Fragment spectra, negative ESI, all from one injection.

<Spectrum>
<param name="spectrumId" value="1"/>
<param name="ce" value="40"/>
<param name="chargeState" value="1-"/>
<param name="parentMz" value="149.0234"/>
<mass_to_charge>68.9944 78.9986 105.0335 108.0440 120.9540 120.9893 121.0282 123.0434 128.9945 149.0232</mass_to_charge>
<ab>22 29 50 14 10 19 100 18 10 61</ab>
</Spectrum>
Ion formula C8H5O3-; adduct and structure open. It comes off at 328 s.
Fragment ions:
149.0232 C8H5O3- (precursor)
121.0282 C7H5O2- (CO lost)
105.0335 C7H5O- (CO2 lost)

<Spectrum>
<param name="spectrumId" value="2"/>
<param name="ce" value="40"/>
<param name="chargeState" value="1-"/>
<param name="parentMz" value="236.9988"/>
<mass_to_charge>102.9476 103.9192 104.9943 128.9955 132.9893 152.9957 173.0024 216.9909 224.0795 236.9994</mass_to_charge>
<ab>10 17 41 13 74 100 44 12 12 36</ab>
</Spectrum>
Ion formula C6H3F6O3-; adduct and structure open. It comes off at 324 s.
Fragment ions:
236.9994 C6H3F6O3- (precursor)
216.9909 C6H2F5O3- (HF lost)
173.0024 C5H2F5O- (CHFO2 lost)
152.9957 C5HF4O- (CH2F2O2 lost)
132.9893 C5F3O- (CH3F3O2 lost)
104.9943 C4F3- (C2H3F3O3 lost)

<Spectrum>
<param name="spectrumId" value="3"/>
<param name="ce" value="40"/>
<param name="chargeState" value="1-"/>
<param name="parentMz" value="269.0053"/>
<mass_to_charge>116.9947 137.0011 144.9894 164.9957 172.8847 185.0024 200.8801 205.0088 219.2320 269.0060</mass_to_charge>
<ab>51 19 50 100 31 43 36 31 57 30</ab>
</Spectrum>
Ion formula C7H4F7O3-; adduct and structure open. It comes off at 326 s.
Fragment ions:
269.0060 C7H4F7O3- (precursor)
205.0088 C6H3F6O- (CHFO2 lost)
164.9957 C6HF4O- (CH3F3O2 lost)
116.9947 C5F3- (C2H4F4O3 lost)

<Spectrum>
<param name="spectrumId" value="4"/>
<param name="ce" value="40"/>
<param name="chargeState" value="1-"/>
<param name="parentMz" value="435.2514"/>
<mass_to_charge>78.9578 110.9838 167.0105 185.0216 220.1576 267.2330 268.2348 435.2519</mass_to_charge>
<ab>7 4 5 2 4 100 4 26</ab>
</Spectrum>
Lipid LPA 18:1 (C21H41O7P, [M-H]-); chains and positions are not fixed. It comes off at 330 s.
Fragment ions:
435.2519 C21H40O7P- (precursor)
267.2330 C17H31O2- (C4H9O5P lost)
167.0105 C4H8O5P-
110.9838 CH4O4P-
78.9578 O3P-

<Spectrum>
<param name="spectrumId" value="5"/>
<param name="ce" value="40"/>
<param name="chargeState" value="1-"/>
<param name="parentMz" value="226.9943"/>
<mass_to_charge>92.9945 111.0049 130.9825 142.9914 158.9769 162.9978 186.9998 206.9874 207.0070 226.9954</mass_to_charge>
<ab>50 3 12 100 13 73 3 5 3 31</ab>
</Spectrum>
Ion formula C5H2F7O2-; adduct and structure open. It comes off at 323 s.
Fragment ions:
226.9954 C5H2F7O2- (precursor)
206.9874 C5HF6O2- (HF lost)
162.9978 C4HF6- (CHFO2 lost)
142.9914 C4F5- (CH2F2O2 lost)
92.9945 C3F3- (C2H2F4O2 lost)

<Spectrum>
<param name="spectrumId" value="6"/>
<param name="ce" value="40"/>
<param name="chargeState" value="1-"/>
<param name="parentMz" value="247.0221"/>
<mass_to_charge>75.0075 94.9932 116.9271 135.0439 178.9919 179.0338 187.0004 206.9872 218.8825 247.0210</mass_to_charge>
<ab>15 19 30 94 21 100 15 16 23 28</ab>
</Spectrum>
Ion formula C10H8NaO6-; adduct and structure open. This ion alone may not settle the call. It comes off at 326 s.
Fragment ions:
247.0210 C10H8NaO6- (precursor)
179.0338 C9H7O4- (CHNaO2 lost)
135.0439 C8H7O2- (C2HNaO4 lost)
75.0075 C2H3O3- (C8H5NaO3 lost)

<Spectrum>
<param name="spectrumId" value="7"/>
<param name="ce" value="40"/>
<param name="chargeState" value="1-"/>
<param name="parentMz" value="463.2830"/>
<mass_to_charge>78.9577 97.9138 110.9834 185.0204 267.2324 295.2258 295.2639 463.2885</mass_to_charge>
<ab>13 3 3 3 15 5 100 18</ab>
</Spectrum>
Likely formula C23H45O7P ([M-H]-, ion C23H44O7P-). It comes off at 330 s.
Fragment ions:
295.2639 C19H35O2- (C4H9O5P lost)
295.2258 C18H31O3- (C5H13O4P lost)
267.2324 C17H31O2- (C6H13O5P lost)
78.9577 O3P-

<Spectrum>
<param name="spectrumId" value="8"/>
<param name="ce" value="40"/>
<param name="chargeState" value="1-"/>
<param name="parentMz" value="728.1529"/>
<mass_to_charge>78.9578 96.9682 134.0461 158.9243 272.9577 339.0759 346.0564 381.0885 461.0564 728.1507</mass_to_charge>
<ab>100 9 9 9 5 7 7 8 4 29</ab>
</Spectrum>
Likely formula C23H37N7O14P2S ([M-H]-, ion C23H36N7O14P2S-). It comes off at 326 s.
Fragment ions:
728.1507 C23H36N7O14P2S- (precursor)
96.9682 H2O4P-
78.9578 O3P-
Candidates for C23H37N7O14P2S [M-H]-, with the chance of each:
3'-dephospho-acetyl-coenzyme A, CC(=O)SCCNC(=O)CCNC(=O)C(O)C(C)(C)COP(=O)(O)OP(=O)(O)OCC1OC(n2cnc3c(N)ncnc32)C(O)C1O, p=43%
not listed, p=57%

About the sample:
Source: Edwardsiella tarda
Mass spectrometer: Agilent 6470A
Material: Bacterial cells
Strain: ATCC 15947
Medium: M9 minimal medium
Time: 5 h
Treatment: control (no arginine)
This injection: sample source: Wild-type
Data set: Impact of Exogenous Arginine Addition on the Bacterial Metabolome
